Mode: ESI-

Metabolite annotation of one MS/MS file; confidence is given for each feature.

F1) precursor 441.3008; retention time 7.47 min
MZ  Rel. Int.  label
325.254  0.03  C23H33O-
361.290  0.16  C27H37- (CH4O4 lost)
379.301  0.19  C27H39O- (CH2O3 lost)
397.313  0.02
441.301  1.00  C28H41O4- (precursor)
Assignment: C28H41O4-; most likely C28H42O4 as [M-H]-. No structure assigned. Class: Steroids and steroid derivatives. Estimated probability 0.98.

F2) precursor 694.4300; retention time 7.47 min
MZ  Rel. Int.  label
78.959  0.04  O3P-
171.103  0.99  C9H15O3-
255.233  0.42  C16H31O2-
480.311  0.05  C23H47NO7P-
634.409  1.00  C32H61NO9P- (C2H4O2 lost)
648.426  0.07  C33H63NO9P- (CH2O2 lost)
694.432  0.50  C34H65NO11P- (precursor)
Assignment: Ion formula C34H65NO11P-; adduct and structure open. Class: Glycerophospholipids. Estimated probability 1.00.

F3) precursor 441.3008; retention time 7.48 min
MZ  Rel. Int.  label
325.254  0.05  C23H33O-
361.290  0.27  C27H37- (CH4O4 lost)
379.301  0.17  C27H39O- (CH2O3 lost)
441.301  1.00  C28H41O4- (precursor)
Assignment: C28H41O4-; most likely C28H42O4 as [M-H]-. No structure assigned. Class: Steroids and steroid derivatives. Estimated probability 0.98.

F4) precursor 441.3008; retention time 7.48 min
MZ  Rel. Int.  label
325.254  0.03  C23H33O-
361.290  0.15  C27H37- (CH4O4 lost)
379.301  0.19  C27H39O- (CH2O3 lost)
441.301  1.00  C28H41O4- (precursor)
Assignment: C28H41O4-; most likely C28H42O4 as [M-H]-. No structure assigned. Class: Steroids and steroid derivatives. Estimated probability 0.98.

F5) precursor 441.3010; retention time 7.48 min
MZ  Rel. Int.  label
325.254  0.03  C23H33O-
361.290  0.17  C27H37- (CH4O4 lost)
379.301  0.18  C27H39O- (CH2O3 lost)
441.301  1.00  C28H41O4- (precursor)
Assignment: C28H41O4-; most likely C28H42O4 as [M-H]-. No structure assigned. Estimated probability 0.98.
